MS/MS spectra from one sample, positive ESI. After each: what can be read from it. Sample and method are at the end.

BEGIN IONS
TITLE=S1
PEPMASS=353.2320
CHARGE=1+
55.0550 74 C4H7+
67.0549 24 C5H7+
69.0704 16 C5H9+
71.0861 19 C5H11+
79.0548 24 C6H7+
81.0704 18 C6H9+
83.0496 55 C5H7O+
91.0546 38 C7H7+
93.0703 32 C7H9+
101.0600 86 C5H9O2+
105.0702 19 C8H9+
111.0442 100 C6H7O2+
117.0700 17 C9H9+
119.0856 23 C9H11+
129.0547 32 C6H9O3+
129.0696 15 C10H9+
157.1011 15 C12H13+
181.0860 23 C10H13O3+
189.1638 18 C14H21+
317.2104 35
335.2213 14 C20H31O4+ loss of H2O
353.2312 13 C20H33O5+ precursor
END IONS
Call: Ion formula C20H33O5+; adduct and structure open. Retention 145 s.

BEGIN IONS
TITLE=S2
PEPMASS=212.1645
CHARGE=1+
55.0186 30 C3H3O+
55.0550 56 C4H7+
67.0548 66 C5H7+
69.0705 72 C5H9+
79.0548 50 C6H7+
81.0340 51 C5H5O+
81.0704 88 C6H9+
83.0496 46 C5H7O+
83.0860 71 C6H11+
84.0812 30 C5H10N+
91.0546 46 C7H7+
93.0703 70 C7H9+
95.0495 29 C6H7O+
95.0859 52 C7H11+
97.0651 33 C6H9O+
105.0701 38 C8H9+
107.0858 52 C8H11+
111.0806 27 C7H11O+
149.1324 50 C11H17+ loss of CH5NO2
166.1226 64 C10H16NO+ loss of C2H6O
166.1589 56 C11H20N+ loss of CH2O2
212.1641 100 C12H22NO2+ precursor
END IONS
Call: Ion formula C12H22NO2+; adduct and structure open. Retention 148 s.
Structure candidates, most likely first: 12-amino-12-oxododecanoic acid, NC(=O)CCCCCCCCCCC(=O)O as [M+H-H2O]+ (in silico) 0.06; azacyclotridecane-2,13-dione, O=C1CCCCCCCCCCC(=O)N1 as [M+H]+ 0.06; other 0.88

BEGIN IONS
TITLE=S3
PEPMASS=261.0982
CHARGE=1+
54.0345 4 C3H4N+
55.0549 2
67.0548 4
69.0453 4 C3H5N2+
79.0547 8 C6H7+
81.0704 5
85.0288 10
91.0546 100 C7H7+
92.0579 7
95.0495 4 C6H7O+
105.0703 3
106.0655 3 C7H8N+
107.0493 20 C7H7O+
109.0649 2
118.0652 8 C8H8N+
119.0735 3
137.0457 18
147.0675 3 C7H7N4+
148.0756 8 C9H10NO+
170.0812 3
215.1053 2
261.0973 22 C12H13N4O3+ precursor
END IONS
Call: Tentative: Benznidazole (C12H12N4O3, [M+H]+), O=C(Cn1ccnc1[N+](=O)[O-])NCc1ccccc1, or a close isomer. Compound class: Organic 1,3-dipolar compounds > Allyl-type 1,3-dipolar organic compounds. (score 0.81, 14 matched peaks). Retention 141 s.

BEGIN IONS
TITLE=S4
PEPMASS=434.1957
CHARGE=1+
58.9957 9 C2H3S+
67.0549 17 C5H7+
71.0861 12 C5H11+
76.0221 71 C2H6NS+
84.0449 23 C4H6NO+
89.0060 12 C3H5OS+
99.0807 12 C6H11O+
109.1014 15 C8H13+
116.0166 13 C4H6NOS+
127.1118 29 C8H15O+
129.0657 7 C5H9N2O2+
130.0500 9 C5H8NO3+
144.0115 8 C5H6NO2S+
159.0838 100 C8H15OS+
160.0870 8
162.0218 31 C5H8NO3S+
179.0484 38 C5H11N2O3S+
202.1260 20 C10H20NOS+
287.1420 86 C13H23N2O3S+
288.1490 10
305.1525 15 C13H25N2O4S+
359.1630 18 C16H27N2O5S+ loss of C2H5NO2
END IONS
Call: Likely formula C18H31N3O7S ([M+H]+, ion C18H32N3O7S+). Likely class: Carboxylic acids and derivatives. Retention 139 s.
Structure candidates for C18H31N3O7S [M+H]+, most likely first: CCCCCC(=O)CCSCC(NC(=O)CCC(N)C(=O)O)C(=O)NCC(=O)O (in silico) 0.21; other 0.79

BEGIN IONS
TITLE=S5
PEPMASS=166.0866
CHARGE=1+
57.0342 5 C3H5O+
67.0548 8 C5H7+ loss of C4H5NO2
79.0548 9 C6H7+ loss of C3H5NO2
81.0704 6 C6H9+ loss of C3H3NO2
84.9602 67
91.0546 11 C7H7+ loss of C2H5NO2
93.0703 10 C7H9+ loss of C2H3NO2
95.0495 8 C6H7O+ loss of C3H5NO
95.0859 4 C7H11+ loss of C2HNO2
103.0545 8 C8H7+ loss of CH5NO2
105.0702 10 C8H9+ loss of CH3NO2
107.0494 14 C7H7O+ loss of C2H5NO
107.0857 7 C8H11+ loss of CHNO2
109.0651 5 C7H9O+ loss of C2H3NO
119.0856 6
120.0809 100 C8H10N+ loss of CH2O2
121.0650 6 C8H9O+ loss of CH3NO
121.0842 8
123.0441 4 C7H7O2+ loss of C2H5N
123.0806 5 C8H11O+ loss of HNCO
125.9864 4
166.0858 5 C9H12NO2+ precursor
END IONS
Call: Likely formula C9H11NO2 ([M+H]+, ion C9H12NO2+). Retention 137 s.
Structure candidates for C9H11NO2 [M+H]+, most likely first: Phenylalanine, NC(Cc1ccccc1)C(=O)O 0.40; other 0.60

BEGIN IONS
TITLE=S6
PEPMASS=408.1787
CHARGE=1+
62.0607 36 C2H8NO+
67.0548 46 C5H7+
79.0548 78
81.0703 51 C6H9+
86.0969 61 C5H12N+
91.0547 100
93.0703 48
95.0495 39 C6H7O+
104.1073 86 C5H14NO+
105.0702 88 C8H9+
107.0494 49 C7H7O+
109.0650 34 C7H9O+
117.0701 36 C9H9+
119.0856 32 C9H11+
129.0700 31 C10H9+
131.0854 33 C10H11+
133.0647 39 C9H9O+
133.1011 47 C10H13+
137.0458 86 C5H5N4O+
175.1116 84
184.0732 72
267.1581 37
END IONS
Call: C17H23FN7O4+ fits the precursor and fragments; [M+H]+ of C17H22FN7O4. Structure not assigned. Retention 138 s.

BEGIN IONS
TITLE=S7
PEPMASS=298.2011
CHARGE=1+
55.0549 5 C4H7+
57.0342 5 C3H5O+
60.0815 9 C3H10N+
67.0548 14 C5H7+
69.0705 7 C5H9+
79.0547 8 C6H7+
81.0704 12 C6H9+
85.0288 100 C4H5O2+
86.0968 7 C5H12N+
91.0545 8 C7H7+
93.0704 7 C7H9+
95.0859 7 C7H11+
104.1073 13 C5H14NO+
105.0701 7 C8H9+
109.0650 5 C7H9O+
109.1014 22 C8H13+
117.0697 5 C9H9+
129.0699 5 C10H9+
137.0456 5
184.0733 7
239.1267 11
298.2007 42 C16H28NO4+ precursor
END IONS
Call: Lipid: CAR 9:2 (C16H27NO4, [M+H]+). Retention 144 s.

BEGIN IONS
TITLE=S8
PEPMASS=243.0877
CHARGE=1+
67.0548 1
69.0704 1
79.0548 1
81.0704 1
84.0812 1
91.0547 1
93.0703 1
123.0806 1
130.0652 1 C9H8N+
145.0759 4 C9H9N2+ loss of C3H2N2O2
157.0637 1
170.0712 4 C10H8N3+ loss of C2H3NO2
172.0868 38 C10H10N3+ loss of C2HNO2
173.0905 3
190.0976 1
198.0661 17 C11H8N3O+ loss of CH3NO
198.1852 2
199.0696 2
200.0818 5 C11H10N3O+ loss of HNCO
216.0765 24 C11H10N3O2+ loss of HCN
217.0797 3
243.0873 100 C12H11N4O2+ precursor
END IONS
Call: [M+H]+ of lumichrome (C12H10N4O2); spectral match. Cc1cc2nc3[nH]c(=O)[nH]c(=O)c3nc2cc1C. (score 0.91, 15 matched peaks). Retention 138 s.

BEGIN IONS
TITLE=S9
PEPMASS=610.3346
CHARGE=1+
56.0502 2
60.0815 17 C3H10N+
67.0549 3
70.0657 6 C4H8N+
71.0735 6
79.0548 3
81.0704 3
84.0812 3
86.0969 58 C5H12N+
87.1001 3
91.0546 3
98.9845 6 H4O4P+
104.1073 91 C5H14NO+
105.0702 2
105.1106 5
110.0715 2
124.9999 31 C2H6O4P+
137.0459 3
184.0733 100
185.0768 5
592.3267 6 C28H51NO10P+ loss of H2O
610.3381 6 C28H53NO11P+ precursor
END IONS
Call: Likely formula C28H52NO11P ([M+H]+, ion C28H53NO11P+). Retention 142 s.
Structure candidates for C28H52NO11P [M+H]+, most likely first: CCCCCC(O)C=CC1OC(O)CC(O)C1CC=CCCCC(=O)OC(CO)COP(=O)([O-])OCC[N+](C)(C)C (in silico) 0.20; other 0.80

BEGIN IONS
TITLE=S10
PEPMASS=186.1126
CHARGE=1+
55.0550 13 C4H7+
67.0549 13 C5H7+
69.0705 16 C5H9+
79.0548 16 C6H7+
80.0500 14 C5H6N+
81.0704 22 C6H9+
83.0860 9 C6H11+
84.0449 16 C4H6NO+
84.0813 22 C5H10N+
86.0969 15 C5H12N+
91.0546 12 C7H7+ loss of C2H9NO3
93.0702 10 C7H9+ loss of C2H7NO3
95.0859 12 C7H11+ loss of C2H5NO3
107.0858 10 C8H11+ loss of CH5NO3
117.0700 9
122.0966 17 C8H12N+ loss of CH2O2 + H2O
129.0700 15
131.0856 11
140.1069 100 C8H14NO+ loss of CH2O2
142.1590 20
143.0854 12
186.1128 60 C9H16NO3+ precursor
END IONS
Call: Likely formula C9H15NO3 ([M+H]+, ion C9H16NO3+). Retention 143 s.

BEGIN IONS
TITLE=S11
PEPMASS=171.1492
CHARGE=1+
55.0550 19 C4H7+
67.0549 3
69.0705 2
72.0450 90 C3H6NO+ loss of C6H13N
73.0483 2
79.0548 2
83.0860 24 C6H11+ loss of C3H8N2O
89.0714 86 C3H9N2O+ loss of C6H10
90.0747 3
91.0546 2
92.0499 2
93.0578 3
95.0858 2
109.1013 2
111.0444 2
117.0700 2
126.0914 2
128.0621 3
129.0698 3
143.0857 3
150.0141 2
171.1491 100 C9H19N2O+ precursor
END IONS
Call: Likely formula C9H18N2O ([M+H]+, ion C9H19N2O+). Retention 143 s.
Structure candidates for C9H18N2O [M+H]+, most likely first: 3-Cyclohexyl-1,1-dimethylurea, CN(C)C(=O)NC1CCCCC1 0.49; other 0.51

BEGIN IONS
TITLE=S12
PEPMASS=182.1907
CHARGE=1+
55.0549 11 C4H7+
67.0548 1 C5H7+
72.9376 1
79.0547 1 C6H7+
81.0704 1 C6H9+
83.0859 22 C6H11+ loss of C6H13N
84.0892 1
91.0546 1
93.0702 2 C7H9+ loss of C5H15N
95.0495 1
95.0858 2 C7H11+ loss of C5H13N
100.1123 20 C6H14N+ loss of C6H10
101.1156 1
107.0493 1
113.9638 4
121.0648 1
123.0441 1
123.0805 1
136.0757 2
137.0962 1
141.9584 1
182.1901 100 C12H24N+ precursor
END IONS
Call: Ion formula C12H24N+; adduct and structure open. Retention 136 s.

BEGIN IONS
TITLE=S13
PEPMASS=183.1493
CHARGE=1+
55.0550 10 C4H7+
56.9429 6
57.0706 22 C4H9+
67.0548 8 C5H7+
72.0813 100 C4H10N+
72.9377 8
79.0547 7 C6H7+
81.0704 14 C6H9+
83.0496 7 C5H7O+
83.0859 6 C6H11+
91.0546 7 C7H7+ loss of C3H12N2O
93.0703 6 C7H9+ loss of C3H10N2O
95.0859 9 C7H11+ loss of C3H8N2O
100.0760 25 C5H10NO+ loss of C5H9N
105.0701 5 C8H9+ loss of C2H10N2O
109.0650 9 C7H9O+ loss of C3H10N2
113.9638 23
123.0442 6
123.0805 7 C8H11O+ loss of C2H8N2
136.0757 12
141.9585 7
156.1382 8 C9H18NO+ loss of HCN
END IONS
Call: Ion formula C10H19N2O+; adduct and structure open. Retention 147 s.

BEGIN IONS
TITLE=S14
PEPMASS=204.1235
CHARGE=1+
55.0550 10 C4H7+
60.0815 13 C3H10N+
79.0547 11 C6H7+
81.0704 10 C6H9+
83.0860 8 C6H11+
85.0288 100 C4H5O2+
86.0968 17 C5H12N+
91.0546 13 C7H7+
100.1124 8 C6H14N+
105.0702 8 C8H9+ loss of CH9NO4
117.0700 15
121.0431 25
129.0700 8
131.0855 11
143.0854 9
145.0496 8 C6H9O4+ loss of C3H9N
145.0648 12
146.0601 8
158.1174 8 C8H16NO2+ loss of CH2O2
187.0780 9
188.0697 8
204.1231 31 C9H18NO4+ precursor
END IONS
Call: Ion formula C9H18NO4+; adduct and structure open. Retention 136 s.

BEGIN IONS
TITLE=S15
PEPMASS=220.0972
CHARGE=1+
68.0501 7 C4H6N+
72.0450 7 C3H6NO+
79.0547 17 C6H7+
91.0546 17 C7H7+
93.0704 3
103.0545 22 C8H7+
105.0701 100 C8H9+
106.0734 8
107.0494 20 C7H7O+
117.0700 4 C9H9+
120.0809 13 C8H10N+
129.0699 19 C10H9+ loss of C2H5NO3
130.0651 15 C9H8N+ loss of C3H6O3
131.0492 9 C9H7O+ loss of C3H7NO2
144.0807 6 C10H10N+ loss of C2H4O3
146.0963 18 C10H12N+ loss of C2H2O3
156.0807 21 C11H10N+ loss of CH2O2 + H2O
157.0648 3
174.0912 90 C11H12NO+ loss of CH2O2
175.0950 10
186.0900 3
220.0966 99 C12H14NO3+ precursor
END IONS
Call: Ion formula C12H14NO3+; adduct and structure open. Likely class: Carboxylic acids and derivatives. Retention 135 s.

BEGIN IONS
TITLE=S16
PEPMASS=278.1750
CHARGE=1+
55.0550 5 C4H7+
67.0548 10 C5H7+
69.0705 5 C5H9+
79.0547 7 C6H7+
81.0703 10 C6H9+
91.0545 9 C7H7+
93.0703 5 C7H9+
95.0858 6 C7H11+
103.0545 7 C8H7+
105.0701 10 C8H9+
107.0495 4 C7H7O+
117.0700 4 C9H9+
119.0731 16 C8H9N+•
120.0810 28 C8H10N+
130.0651 9 C9H8N+
137.0457 54
153.0405 5
189.0115 10
214.1587 14 C15H20N+ loss of CH2O2 + H2O
232.1692 100 C15H22NO+ loss of CH2O2
233.1725 17
278.1743 34 C16H24NO3+ precursor
END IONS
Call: Likely formula C16H23NO3 ([M+H]+, ion C16H24NO3+). Retention 144 s.

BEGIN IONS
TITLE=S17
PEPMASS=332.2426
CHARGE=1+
57.0342 3
60.0814 10 C3H10N+
67.0549 5 C5H7+
69.0705 6 C5H9+
79.0547 3
81.0704 2
85.0289 100 C4H5O2+
86.0321 5
91.0545 2
93.0703 2
95.0858 2
103.0390 2
135.1169 2
137.0457 99 C4H9O5+
138.0501 5
144.1017 3
145.0495 4
153.1275 3
175.0614 2
255.1588 2
273.1686 1
332.2425 51 C17H34NO5+ precursor
END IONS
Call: CAR 10:0;O, C17H33NO5, [M+H]+; acylcarnitine by its class-specific fragments. Retention 147 s.

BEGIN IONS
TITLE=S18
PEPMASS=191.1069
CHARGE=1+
67.0548 19 C5H7+
79.0547 41 C6H7+
81.0339 31 C5H5O+
81.0703 100 C6H9+
91.0546 59 C7H7+
93.0702 24 C7H9+ loss of C5H6O2
95.0495 16 C6H7O+ loss of C6H8O
105.0701 52 C8H9+ loss of C4H6O2
107.0494 20 C7H7O+ loss of C5H8O
107.0857 14 C8H11+ loss of C4H4O2
109.0649 71 C7H9O+ loss of C5H6O
117.0700 37 C9H9+ loss of C3H6O2
119.0855 31 C9H11+ loss of C3H4O2
129.0699 20 C10H9+ loss of C2H6O2
131.0855 55 C10H11+ loss of C2H4O2
133.0648 31 C9H9O+ loss of C3H6O
133.1011 18 C10H13+ loss of C2H2O2
145.0647 14 C10H9O+ loss of C2H6O
145.1011 32 C11H13+ loss of CH2O2
147.0802 24 C10H11O+ loss of C2H4O
147.1165 12 C11H15+ loss of CO2
191.1064 51 C12H15O2+ precursor
END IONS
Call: Ion formula C12H15O2+; adduct and structure open. Retention 140 s.

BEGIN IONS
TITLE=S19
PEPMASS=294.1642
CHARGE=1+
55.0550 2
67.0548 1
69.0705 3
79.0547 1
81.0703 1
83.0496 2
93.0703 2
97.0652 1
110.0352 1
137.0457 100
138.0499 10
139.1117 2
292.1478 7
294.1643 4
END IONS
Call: No annotation. Retention 138 s.

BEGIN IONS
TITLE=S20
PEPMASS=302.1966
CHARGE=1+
55.0550 13 C4H7+
60.0815 17 C3H10N+
67.0549 18 C5H7+
69.0705 13 C5H9+
70.0657 12 C4H8N+
79.0548 20 C6H7+
81.0704 52 C6H9+
84.0812 17 C5H10N+
85.0289 100 C4H5O2+
86.0969 37 C5H12N+
91.0546 14 C7H7+
93.0703 13 C7H9+
95.0859 11 C7H11+
99.0808 27 C6H11O+
104.1072 11 C5H14NO+
105.0702 12 C8H9+
107.0494 12 C7H7O+
113.0599 23 C6H9O2+
137.0458 20 C4H9O5+
165.0884 22
195.0991 14
302.1970 53 C15H28NO5+ precursor
END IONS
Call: Level 3: CAR 8:1;O | C15H27NO5 | [M+H]+. Only the carbons, unsaturation and extra oxygens of the chain are known. Retention 135 s.

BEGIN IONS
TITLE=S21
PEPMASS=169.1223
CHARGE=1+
55.0550 17 C4H7+
57.0342 15 C3H5O+
67.0548 93 C5H7+
71.0497 13 C4H7O+ loss of C6H10O
72.0449 29
79.0547 38 C6H7+ loss of C4H10O2
81.0704 39 C6H9+ loss of C4H8O2
83.0860 13 C6H11+ loss of C4H6O2
89.0713 27
91.0546 31 C7H7+ loss of C3H10O2
93.0703 44 C7H9+ loss of C3H8O2
95.0495 13 C6H7O+ loss of C4H10O
95.0859 35 C7H11+ loss of C3H6O2
107.0858 22 C8H11+ loss of C2H6O2
109.0650 24 C7H9O+ loss of C3H8O
109.1014 100 C8H13+ loss of C2H4O2
111.0806 22 C7H11O+ loss of C3H6O
119.0856 29 C9H11+ loss of CH6O2
137.0961 17 C9H13O+ loss of CH4O
141.0697 15
151.1116 18 C10H15O+ loss of H2O
169.1219 24 C10H17O2+ precursor
END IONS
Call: Ion formula C10H17O2+; adduct and structure open. Retention 149 s.

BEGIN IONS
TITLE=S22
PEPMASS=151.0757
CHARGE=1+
55.0185 15 C3H3O+ loss of C6H8O
56.0502 28
67.0549 31 C5H7+ loss of C4H4O2
79.0548 60 C6H7+ loss of C3H4O2
81.0340 28 C5H5O+ loss of C4H6O
81.0704 49 C6H9+ loss of C3H2O2
91.0546 43 C7H7+ loss of C2H4O2
93.0339 18 C6H5O+ loss of C3H6O
93.0703 66 C7H9+ loss of C2H2O2
95.0495 33 C6H7O+ loss of C3H4O
95.0859 33 C7H11+ loss of C2O2
104.0531 24
105.0702 83 C8H9+ loss of CH2O2
107.0494 24 C7H7O+ loss of C2H4O
107.0858 21 C8H11+ loss of CO2
109.0650 100 C7H9O+ loss of C2H2O
110.0352 59
111.0443 25 C6H7O2+ loss of C3H4
123.0805 41 C8H11O+ loss of CO
125.0597 21 C7H9O2+ loss of C2H2
133.0648 28 C9H9O+ loss of H2O
151.0752 55 C9H11O2+ precursor
END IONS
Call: Ion formula C9H11O2+; adduct and structure open. Retention 135 s.

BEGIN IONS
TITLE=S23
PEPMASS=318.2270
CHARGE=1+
55.0550 5 C4H7+
57.0342 3
60.0815 9 C3H10N+
67.0548 3
69.0705 4
79.0548 4
81.0704 4 C6H9+
85.0289 100 C4H5O2+
86.0322 4
86.0969 2
91.0546 3
93.0703 3
97.0651 3
103.0392 3
104.1074 2
105.0702 2
137.0458 17 C4H9O5+
139.1118 4
144.1019 3
145.0495 5 C6H9O4+
259.1539 2
318.2272 54 C16H32NO5+ precursor
END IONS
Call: Level 3: CAR 9:0;O | C16H31NO5 | [M+H]+. Only the carbons, unsaturation and extra oxygens of the chain are known. Retention 142 s.

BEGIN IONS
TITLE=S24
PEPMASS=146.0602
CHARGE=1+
84.0448 5
84.0813 2
91.0546 15 C7H7+ loss of C2HNO
105.0703 2
117.0576 2
117.0699 2
118.0653 100 C8H8N+ loss of CO
119.0687 10
119.0856 2
122.0192 2
130.0498 2
146.0599 29 C9H8NO+ precursor
END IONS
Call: Ion formula C9H8NO+; adduct and structure open. Retention 138 s.

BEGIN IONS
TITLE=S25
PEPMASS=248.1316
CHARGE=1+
55.0549 9 C4H7+
57.0342 11 C3H5O+
67.0548 24 C5H7+
69.0705 11 C5H9+
71.0861 6 C5H11+
76.0221 11 C2H6NS+
79.0547 5 C6H7+
81.0704 5 C6H9+
85.0288 9 C4H5O2+
89.0060 13 C3H5OS+
91.0546 4
97.1015 4 C7H13+
105.0007 6 C3H5O2S+
109.1014 14 C8H13+
111.0441 6 C6H7O2+
122.0271 64 C3H8NO2S+
127.1118 41 C8H15O+
137.0458 18
159.0837 100 C8H15OS+ loss of C3H7NO2
160.0871 8
232.1693 5
248.1285 10
END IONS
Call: Likely formula C11H21NO3S ([M+H]+, ion C11H22NO3S+). Likely class: Carboxylic acids and derivatives. Retention 138 s.
Structure candidates for C11H21NO3S [M+H]+, most likely first: CCCCCC(=O)CCSCC(N)C(=O)O (in silico) 0.16; other 0.84

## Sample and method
Organism or sample type: Mus musculus
Instrument: Q Exactive
Sample metadata: material: heart slices; method: C8 column, positive mode, Q Exactive; extract: dichloromethane-methanol (3:1)
Study: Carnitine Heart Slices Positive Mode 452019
